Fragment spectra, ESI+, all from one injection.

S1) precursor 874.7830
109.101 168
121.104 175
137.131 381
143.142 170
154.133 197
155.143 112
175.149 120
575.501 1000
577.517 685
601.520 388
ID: Level 3: TG 52:3 | C55H100O6 | [M+NH4]+. It comes off at 1485 s.
Fragment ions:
m/z 601.520 C39H69O4+
m/z 577.517 C37H69O4+
m/z 575.501 C37H67O4+
m/z 175.149 C13H19+
m/z 155.143 C10H19O+
m/z 143.142 C9H19O+
m/z 137.131 C10H17+
m/z 109.101 C8H13+

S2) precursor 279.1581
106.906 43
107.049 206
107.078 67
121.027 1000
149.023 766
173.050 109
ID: Likely formula C16H22O4 ([M+H]+, ion C16H23O4+). It comes off at 1310 s.
Fragment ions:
m/z 149.023 C8H5O3+
m/z 121.027 C7H5O2+
m/z 107.049 C7H7O+
Possible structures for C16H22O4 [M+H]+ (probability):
Dibutyl phthalate, CCCCOC(=O)c1ccccc1C(=O)OCCCC (30%)
Diisobutyl phthalate, CC(C)COC(=O)c1ccccc1C(=O)OCC(C)C (13%)
MEHP, CCCCC(CC)COC(=O)c1ccccc1C(=O)O (4%)
2-Methyl butyl propyl phthalate, CCCOC(=O)c1ccccc1C(=O)OCC(C)CC (4%)
Octyl hydrogen phthalate, CCCCCCCCOC(=O)c1ccccc1C(=O)O (3%)
other (46%)

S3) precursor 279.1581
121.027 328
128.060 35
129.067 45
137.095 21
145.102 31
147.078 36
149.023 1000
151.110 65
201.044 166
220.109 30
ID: Likely formula C16H22O4 ([M+H]+, ion C16H23O4+). It comes off at 1321 s.
Fragment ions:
m/z 151.110 C10H15O+
m/z 149.023 C8H5O3+
m/z 121.027 C7H5O2+
Possible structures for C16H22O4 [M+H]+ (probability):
Dibutyl phthalate, CCCCOC(=O)c1ccccc1C(=O)OCCCC (49%)
Diisobutyl phthalate, CC(C)COC(=O)c1ccccc1C(=O)OCC(C)C (8%)
Butyl isobutyl phthalate, CCCCOC(=O)c1ccccc1C(=O)OCC(C)C (3%)
other (40%)

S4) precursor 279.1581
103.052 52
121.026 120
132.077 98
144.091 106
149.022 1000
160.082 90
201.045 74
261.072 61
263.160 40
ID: Likely formula C16H22O4 ([M+H]+, ion C16H23O4+). It comes off at 1339 s.
Fragment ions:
m/z 149.022 C8H5O3+
Possible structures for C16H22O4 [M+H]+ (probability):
Dibutyl phthalate, CCCCOC(=O)c1ccccc1C(=O)OCCCC (47%)
Diisobutyl phthalate, CC(C)COC(=O)c1ccccc1C(=O)OCC(C)C (7%)
other (46%)

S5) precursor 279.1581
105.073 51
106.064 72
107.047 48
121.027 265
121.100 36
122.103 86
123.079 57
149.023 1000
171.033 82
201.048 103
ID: Likely formula C16H22O4 ([M+H]+, ion C16H23O4+). Likely class: Benzene and substituted derivatives. It comes off at 1487 s.
Fragment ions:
m/z 149.023 C8H5O3+
m/z 123.079 C8H11O+
m/z 121.027 C7H5O2+
Possible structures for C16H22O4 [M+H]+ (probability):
Dibutyl phthalate, CCCCOC(=O)c1ccccc1C(=O)OCCCC (47%)
Diisobutyl phthalate, CC(C)COC(=O)c1ccccc1C(=O)OCC(C)C (7%)
other (46%)

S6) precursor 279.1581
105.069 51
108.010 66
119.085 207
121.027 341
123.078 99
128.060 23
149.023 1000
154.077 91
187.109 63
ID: Likely formula C16H22O4 ([M+H]+, ion C16H23O4+). It comes off at 1483 s.
Fragment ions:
m/z 187.109 C13H15O+ loss of C3H8O3
m/z 149.023 C8H5O3+
m/z 121.027 C7H5O2+
m/z 119.085 C9H11+
m/z 105.069 C8H9+

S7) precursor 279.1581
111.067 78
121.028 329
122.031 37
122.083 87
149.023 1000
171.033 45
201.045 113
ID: Likely formula C16H22O4 ([M+H]+, ion C16H23O4+). It comes off at 1338 s.
Fragment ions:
m/z 149.023 C8H5O3+
m/z 121.028 C7H5O2+
Possible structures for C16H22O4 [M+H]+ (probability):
Dibutyl phthalate, CCCCOC(=O)c1ccccc1C(=O)OCCCC (47%)
Diisobutyl phthalate, CC(C)COC(=O)c1ccccc1C(=O)OCC(C)C (6%)
other (47%)

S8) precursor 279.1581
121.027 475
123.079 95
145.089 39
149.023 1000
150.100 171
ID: Likely formula C16H22O4 ([M+H]+, ion C16H23O4+). It comes off at 1395 s.
Fragment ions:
m/z 149.023 C8H5O3+
m/z 123.079 C8H11O+
m/z 121.027 C7H5O2+
Possible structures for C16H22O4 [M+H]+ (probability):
Dibutyl phthalate, CCCCOC(=O)c1ccccc1C(=O)OCCCC (32%)
Diisobutyl phthalate, CC(C)COC(=O)c1ccccc1C(=O)OCC(C)C (7%)
other (61%)

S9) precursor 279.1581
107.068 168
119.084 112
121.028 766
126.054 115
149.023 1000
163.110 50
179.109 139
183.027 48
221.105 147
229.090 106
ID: Likely formula C16H22O4 ([M+H]+, ion C16H23O4+). It comes off at 1554 s.
Fragment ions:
m/z 163.110 C11H15O+
m/z 149.023 C8H5O3+
m/z 121.028 C7H5O2+
m/z 119.084 C9H11+
Possible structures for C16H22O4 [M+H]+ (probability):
Dibutyl phthalate, CCCCOC(=O)c1ccccc1C(=O)OCCCC (47%)
Diisobutyl phthalate, CC(C)COC(=O)c1ccccc1C(=O)OCC(C)C (6%)
other (47%)

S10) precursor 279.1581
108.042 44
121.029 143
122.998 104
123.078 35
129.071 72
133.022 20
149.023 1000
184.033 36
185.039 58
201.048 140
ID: Likely formula C16H22O4 ([M+H]+, ion C16H23O4+). It comes off at 1467 s.
Fragment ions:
m/z 149.023 C8H5O3+
m/z 121.029 C7H5O2+
Possible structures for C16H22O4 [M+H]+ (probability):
Dibutyl phthalate, CCCCOC(=O)c1ccccc1C(=O)OCCCC (47%)
Diisobutyl phthalate, CC(C)COC(=O)c1ccccc1C(=O)OCC(C)C (8%)
Octyl hydrogen phthalate, CCCCCCCCOC(=O)c1ccccc1C(=O)O (3%)
Butyl isobutyl phthalate, CCCCOC(=O)c1ccccc1C(=O)OCC(C)C (3%)
other (39%)

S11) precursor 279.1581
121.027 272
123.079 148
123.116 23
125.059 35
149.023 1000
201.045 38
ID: Likely formula C16H22O4 ([M+H]+, ion C16H23O4+). Likely class: Benzene and substituted derivatives. It comes off at 1591 s.
Fragment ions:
m/z 149.023 C8H5O3+
m/z 123.079 C8H11O+
m/z 121.027 C7H5O2+
Possible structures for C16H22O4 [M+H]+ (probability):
Dibutyl phthalate, CCCCOC(=O)c1ccccc1C(=O)OCCCC (47%)
Diisobutyl phthalate, CC(C)COC(=O)c1ccccc1C(=O)OCC(C)C (7%)
other (46%)

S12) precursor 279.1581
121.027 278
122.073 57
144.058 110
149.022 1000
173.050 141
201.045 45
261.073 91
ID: Likely formula C16H22O4 ([M+H]+, ion C16H23O4+). It comes off at 1467 s.
Fragment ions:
m/z 149.022 C8H5O3+
m/z 121.027 C7H5O2+
Possible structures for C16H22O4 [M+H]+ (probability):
Dibutyl phthalate, CCCCOC(=O)c1ccccc1C(=O)OCCCC (49%)
Diisobutyl phthalate, CC(C)COC(=O)c1ccccc1C(=O)OCC(C)C (8%)
other (43%)

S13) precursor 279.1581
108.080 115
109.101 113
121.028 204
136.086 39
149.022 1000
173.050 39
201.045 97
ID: Likely formula C16H22O4 ([M+H]+, ion C16H23O4+). Likely class: Benzene and substituted derivatives. It comes off at 1369 s.
Fragment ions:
m/z 149.022 C8H5O3+
m/z 121.028 C7H5O2+
m/z 109.101 C8H13+
Possible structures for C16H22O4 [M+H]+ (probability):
Dibutyl phthalate, CCCCOC(=O)c1ccccc1C(=O)OCCCC (47%)
Diisobutyl phthalate, CC(C)COC(=O)c1ccccc1C(=O)OCC(C)C (10%)
other (43%)

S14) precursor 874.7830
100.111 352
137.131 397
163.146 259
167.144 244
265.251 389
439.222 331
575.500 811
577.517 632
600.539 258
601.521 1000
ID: Ion formula C55H104NO6+; adduct and structure open. It comes off at 1501 s.
Fragment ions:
m/z 601.521 C39H69O4+
m/z 577.517 C37H69O4+
m/z 575.500 C37H67O4+
m/z 265.251 C18H33O+
m/z 137.131 C10H17+

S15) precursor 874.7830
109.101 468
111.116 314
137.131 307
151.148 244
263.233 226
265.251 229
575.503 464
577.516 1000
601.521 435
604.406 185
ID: Lipid: TG 52:3 (C55H100O6, [M+NH4]+). It comes off at 1478 s.
Fragment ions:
m/z 601.521 C39H69O4+
m/z 577.516 C37H69O4+
m/z 575.503 C37H67O4+
m/z 265.251 C18H33O+
m/z 151.148 C11H19+
m/z 137.131 C10H17+
m/z 111.116 C8H15+
m/z 109.101 C8H13+

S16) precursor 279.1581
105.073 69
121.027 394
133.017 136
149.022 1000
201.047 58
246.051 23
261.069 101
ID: Likely formula C16H22O4 ([M+H]+, ion C16H23O4+). It comes off at 1549 s.
Fragment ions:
m/z 149.022 C8H5O3+
m/z 121.027 C7H5O2+
Possible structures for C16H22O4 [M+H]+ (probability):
Dibutyl phthalate, CCCCOC(=O)c1ccccc1C(=O)OCCCC (47%)
Diisobutyl phthalate, CC(C)COC(=O)c1ccccc1C(=O)OCC(C)C (6%)
other (47%)

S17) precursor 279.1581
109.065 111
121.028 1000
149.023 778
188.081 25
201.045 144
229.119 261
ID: Likely formula C16H22O4 ([M+H]+, ion C16H23O4+). Likely class: Benzene and substituted derivatives. It comes off at 1372 s.
Fragment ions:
m/z 149.023 C8H5O3+
m/z 121.028 C7H5O2+
m/z 109.065 C7H9O+
Possible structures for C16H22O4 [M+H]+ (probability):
Dibutyl phthalate, CCCCOC(=O)c1ccccc1C(=O)OCCCC (30%)
Diisobutyl phthalate, CC(C)COC(=O)c1ccccc1C(=O)OCC(C)C (8%)
Octyl hydrogen phthalate, CCCCCCCCOC(=O)c1ccccc1C(=O)O (3%)
other (59%)

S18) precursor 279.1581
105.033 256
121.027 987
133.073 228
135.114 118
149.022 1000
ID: Likely formula C16H22O4 ([M+H]+, ion C16H23O4+). Likely class: Benzene and substituted derivatives. It comes off at 1292 s.
Fragment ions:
m/z 149.022 C8H5O3+
m/z 121.027 C7H5O2+
m/z 105.033 C7H5O+
Possible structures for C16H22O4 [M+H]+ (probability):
Dibutyl phthalate, CCCCOC(=O)c1ccccc1C(=O)OCCCC (32%)
Diisobutyl phthalate, CC(C)COC(=O)c1ccccc1C(=O)OCC(C)C (11%)
2-Methyl butyl propyl phthalate, CCCOC(=O)c1ccccc1C(=O)OCC(C)CC (4%)
Octyl hydrogen phthalate, CCCCCCCCOC(=O)c1ccccc1C(=O)O (3%)
other (50%)

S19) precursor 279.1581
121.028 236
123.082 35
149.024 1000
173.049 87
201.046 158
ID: Likely formula C16H22O4 ([M+H]+, ion C16H23O4+). It comes off at 1446 s.
Fragment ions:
m/z 149.024 C8H5O3+
m/z 121.028 C7H5O2+

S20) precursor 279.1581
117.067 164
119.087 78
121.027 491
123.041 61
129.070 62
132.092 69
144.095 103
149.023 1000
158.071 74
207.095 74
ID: Likely formula C16H22O4 ([M+H]+, ion C16H23O4+). It comes off at 1313 s.
Fragment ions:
m/z 149.023 C8H5O3+
m/z 129.070 C10H9+
m/z 121.027 C7H5O2+
Possible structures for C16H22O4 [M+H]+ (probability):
Dibutyl phthalate, CCCCOC(=O)c1ccccc1C(=O)OCCCC (47%)
Diisobutyl phthalate, CC(C)COC(=O)c1ccccc1C(=O)OCC(C)C (8%)
other (45%)

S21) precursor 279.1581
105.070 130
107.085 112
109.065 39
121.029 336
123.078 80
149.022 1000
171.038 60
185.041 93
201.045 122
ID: Likely formula C16H22O4 ([M+H]+, ion C16H23O4+). It comes off at 1317 s.
Fragment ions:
m/z 149.022 C8H5O3+
m/z 121.029 C7H5O2+
m/z 107.085 C8H11+
m/z 105.070 C8H9+
Possible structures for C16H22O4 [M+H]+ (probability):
Dibutyl phthalate, CCCCOC(=O)c1ccccc1C(=O)OCCCC (47%)
Diisobutyl phthalate, CC(C)COC(=O)c1ccccc1C(=O)OCC(C)C (5%)
other (48%)

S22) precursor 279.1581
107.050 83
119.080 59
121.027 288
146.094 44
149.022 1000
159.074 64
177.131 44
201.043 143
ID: Likely formula C16H22O4 ([M+H]+, ion C16H23O4+). It comes off at 1420 s.
Fragment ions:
m/z 149.022 C8H5O3+
m/z 121.027 C7H5O2+
m/z 107.050 C7H7O+
Possible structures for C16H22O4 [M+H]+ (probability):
Dibutyl phthalate, CCCCOC(=O)c1ccccc1C(=O)OCCCC (48%)
Diisobutyl phthalate, CC(C)COC(=O)c1ccccc1C(=O)OCC(C)C (8%)
other (44%)

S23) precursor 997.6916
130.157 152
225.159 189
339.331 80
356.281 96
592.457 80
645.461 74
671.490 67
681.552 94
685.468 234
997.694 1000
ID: Unknown. It comes off at 1299 s.

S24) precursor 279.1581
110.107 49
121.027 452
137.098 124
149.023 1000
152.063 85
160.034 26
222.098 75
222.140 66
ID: Likely formula C16H22O4 ([M+H]+, ion C16H23O4+). It comes off at 1320 s.
Fragment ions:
m/z 149.023 C8H5O3+
m/z 121.027 C7H5O2+
Possible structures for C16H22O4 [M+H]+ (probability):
Dibutyl phthalate, CCCCOC(=O)c1ccccc1C(=O)OCCCC (47%)
Diisobutyl phthalate, CC(C)COC(=O)c1ccccc1C(=O)OCC(C)C (8%)
other (45%)

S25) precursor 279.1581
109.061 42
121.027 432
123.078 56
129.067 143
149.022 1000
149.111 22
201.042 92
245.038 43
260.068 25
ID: Likely formula C16H22O4 ([M+H]+, ion C16H23O4+). It comes off at 1352 s.
Fragment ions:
m/z 149.022 C8H5O3+
m/z 121.027 C7H5O2+
Possible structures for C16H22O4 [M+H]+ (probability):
Dibutyl phthalate, CCCCOC(=O)c1ccccc1C(=O)OCCCC (47%)
Diisobutyl phthalate, CC(C)COC(=O)c1ccccc1C(=O)OCC(C)C (6%)
other (47%)

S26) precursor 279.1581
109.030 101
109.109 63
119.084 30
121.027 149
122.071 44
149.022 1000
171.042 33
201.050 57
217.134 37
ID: Likely formula C16H22O4 ([M+H]+, ion C16H23O4+). Likely class: Benzene and substituted derivatives. It comes off at 1345 s.
Fragment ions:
m/z 149.022 C8H5O3+
m/z 121.027 C7H5O2+
Possible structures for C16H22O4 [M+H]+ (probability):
Dibutyl phthalate, CCCCOC(=O)c1ccccc1C(=O)OCCCC (47%)
Diisobutyl phthalate, CC(C)COC(=O)c1ccccc1C(=O)OCC(C)C (8%)
Octyl hydrogen phthalate, CCCCCCCCOC(=O)c1ccccc1C(=O)O (3%)
Butyl isobutyl phthalate, CCCCOC(=O)c1ccccc1C(=O)OCC(C)C (3%)
other (39%)

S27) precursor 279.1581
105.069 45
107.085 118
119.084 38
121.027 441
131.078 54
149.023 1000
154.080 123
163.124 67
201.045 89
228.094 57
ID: Likely formula C16H22O4 ([M+H]+, ion C16H23O4+). It comes off at 1562 s.
Fragment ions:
m/z 149.023 C8H5O3+
m/z 121.027 C7H5O2+
m/z 107.085 C8H11+
m/z 105.069 C8H9+
Possible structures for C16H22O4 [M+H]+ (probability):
Dibutyl phthalate, CCCCOC(=O)c1ccccc1C(=O)OCCCC (47%)
Diisobutyl phthalate, CC(C)COC(=O)c1ccccc1C(=O)OCC(C)C (7%)
other (46%)

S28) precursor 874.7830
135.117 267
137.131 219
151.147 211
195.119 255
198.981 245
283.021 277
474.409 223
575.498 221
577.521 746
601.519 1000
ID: Ion formula C55H104NO6+; adduct and structure open. Likely class: Glycerolipids. It comes off at 1497 s.
Fragment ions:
m/z 601.519 C39H69O4+
m/z 577.521 C37H69O4+
m/z 575.498 C37H67O4+
m/z 151.147 C11H19+
m/z 137.131 C10H17+
m/z 135.117 C10H15+

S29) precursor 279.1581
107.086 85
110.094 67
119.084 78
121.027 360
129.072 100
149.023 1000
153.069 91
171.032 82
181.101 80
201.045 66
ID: Likely formula C16H22O4 ([M+H]+, ion C16H23O4+). It comes off at 1575 s.
Fragment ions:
m/z 181.101 C14H13+ loss of C2H10O4
m/z 153.069 C12H9+
m/z 149.023 C8H5O3+
m/z 121.027 C7H5O2+
m/z 119.084 C9H11+
m/z 107.086 C8H11+
Possible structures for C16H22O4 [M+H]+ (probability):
Dibutyl phthalate, CCCCOC(=O)c1ccccc1C(=O)OCCCC (44%)
Diisobutyl phthalate, CC(C)COC(=O)c1ccccc1C(=O)OCC(C)C (6%)
other (50%)

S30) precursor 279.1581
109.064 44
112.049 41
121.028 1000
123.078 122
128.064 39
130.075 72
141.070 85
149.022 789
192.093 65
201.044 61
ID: Likely formula C16H22O4 ([M+H]+, ion C16H23O4+). It comes off at 1307 s.
Fragment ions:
m/z 149.022 C8H5O3+
m/z 141.070 C11H9+
m/z 121.028 C7H5O2+
m/z 109.064 C7H9O+
Possible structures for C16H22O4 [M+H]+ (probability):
Dibutyl phthalate, CCCCOC(=O)c1ccccc1C(=O)OCCCC (30%)
Diisobutyl phthalate, CC(C)COC(=O)c1ccccc1C(=O)OCC(C)C (9%)
Octyl hydrogen phthalate, CCCCCCCCOC(=O)c1ccccc1C(=O)O (4%)
Butyl isobutyl phthalate, CCCCOC(=O)c1ccccc1C(=O)OCC(C)C (3%)
other (54%)

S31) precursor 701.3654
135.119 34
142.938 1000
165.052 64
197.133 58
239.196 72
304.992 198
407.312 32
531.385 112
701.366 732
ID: Unassigned. It comes off at 1581 s.

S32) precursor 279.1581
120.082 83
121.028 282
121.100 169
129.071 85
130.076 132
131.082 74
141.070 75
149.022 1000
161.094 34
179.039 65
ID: Likely formula C16H22O4 ([M+H]+, ion C16H23O4+). It comes off at 1388 s.
Fragment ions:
m/z 149.022 C8H5O3+
m/z 141.070 C11H9+
m/z 121.028 C7H5O2+
Possible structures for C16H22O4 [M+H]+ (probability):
Dibutyl phthalate, CCCCOC(=O)c1ccccc1C(=O)OCCCC (30%)
CC(=O)OCc1c(C)c(C)c(C)c(C)c1COC(C)=O (4%)
other (66%)

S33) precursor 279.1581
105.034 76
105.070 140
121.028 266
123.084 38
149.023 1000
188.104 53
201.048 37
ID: Likely formula C16H22O4 ([M+H]+, ion C16H23O4+). It comes off at 1478 s.
Fragment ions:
m/z 149.023 C8H5O3+
m/z 121.028 C7H5O2+
m/z 105.070 C8H9+
m/z 105.034 C7H5O+
Possible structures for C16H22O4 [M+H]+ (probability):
Dibutyl phthalate, CCCCOC(=O)c1ccccc1C(=O)OCCCC (47%)
Diisobutyl phthalate, CC(C)COC(=O)c1ccccc1C(=O)OCC(C)C (6%)
other (47%)

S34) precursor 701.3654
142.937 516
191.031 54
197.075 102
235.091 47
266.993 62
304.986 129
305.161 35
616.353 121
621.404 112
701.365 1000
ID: Unassigned. It comes off at 1574 s.

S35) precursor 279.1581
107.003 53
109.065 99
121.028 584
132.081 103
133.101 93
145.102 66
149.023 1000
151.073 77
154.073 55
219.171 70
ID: Likely formula C16H22O4 ([M+H]+, ion C16H23O4+). Likely class: Benzene and substituted derivatives. It comes off at 1592 s.
Fragment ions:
m/z 149.023 C8H5O3+
m/z 145.102 C11H13+
m/z 121.028 C7H5O2+
m/z 109.065 C7H9O+
Possible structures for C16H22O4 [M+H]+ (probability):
Dibutyl phthalate, CCCCOC(=O)c1ccccc1C(=O)OCCCC (44%)
Diisobutyl phthalate, CC(C)COC(=O)c1ccccc1C(=O)OCC(C)C (8%)
MEHP, CCCCC(CC)COC(=O)c1ccccc1C(=O)O (3%)
Butyl isobutyl phthalate, CCCCOC(=O)c1ccccc1C(=O)OCC(C)C (3%)
Octyl hydrogen phthalate, CCCCCCCCOC(=O)c1ccccc1C(=O)O (3%)
other (39%)

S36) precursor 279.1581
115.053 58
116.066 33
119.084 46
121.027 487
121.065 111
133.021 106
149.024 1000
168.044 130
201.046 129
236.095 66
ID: Likely formula C16H22O4 ([M+H]+, ion C16H23O4+). It comes off at 1410 s.
Fragment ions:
m/z 149.024 C8H5O3+
m/z 121.065 C8H9O+
m/z 121.027 C7H5O2+
m/z 119.084 C9H11+
m/z 115.053 C9H7+
Possible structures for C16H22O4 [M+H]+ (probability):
Dibutyl phthalate, CCCCOC(=O)c1ccccc1C(=O)OCCCC (47%)
Diisobutyl phthalate, CC(C)COC(=O)c1ccccc1C(=O)OCC(C)C (8%)
Butyl isobutyl phthalate, CCCCOC(=O)c1ccccc1C(=O)OCC(C)C (3%)
other (42%)

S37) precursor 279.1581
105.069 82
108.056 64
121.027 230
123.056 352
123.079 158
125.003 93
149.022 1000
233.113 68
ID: Likely formula C16H22O4 ([M+H]+, ion C16H23O4+). It comes off at 1306 s.
Fragment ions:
m/z 149.022 C8H5O3+
m/z 123.079 C8H11O+
m/z 121.027 C7H5O2+
m/z 105.069 C8H9+
Possible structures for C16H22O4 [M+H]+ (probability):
Dibutyl phthalate, CCCCOC(=O)c1ccccc1C(=O)OCCCC (45%)
Diisobutyl phthalate, CC(C)COC(=O)c1ccccc1C(=O)OCC(C)C (4%)
other (51%)

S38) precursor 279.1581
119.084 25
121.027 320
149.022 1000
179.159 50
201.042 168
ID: Likely formula C16H22O4 ([M+H]+, ion C16H23O4+). Likely class: Benzene and substituted derivatives. It comes off at 1327 s.
Fragment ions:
m/z 149.022 C8H5O3+
m/z 121.027 C7H5O2+
Possible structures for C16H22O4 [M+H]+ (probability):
Dibutyl phthalate, CCCCOC(=O)c1ccccc1C(=O)OCCCC (47%)
Diisobutyl phthalate, CC(C)COC(=O)c1ccccc1C(=O)OCC(C)C (8%)
other (45%)

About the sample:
Organism: Oldenlandia diffusa
Instrument: 6545 Q-TOF LC/MS
Study design: Herbal medicine extract of Oldenlandia diffusa (BHSSC) was prepared with 50% ethanol and profiled by LC-Q-TOF in positive ion mode. Five replicate data-dependent acquisition runs are provided with no comparison groups.
Preparation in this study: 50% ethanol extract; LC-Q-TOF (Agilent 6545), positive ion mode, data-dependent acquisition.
Extract: 50% ethanol
Material: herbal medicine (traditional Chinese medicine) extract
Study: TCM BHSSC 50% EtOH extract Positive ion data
Tags: TCM, 50% EtOH extract
Accession: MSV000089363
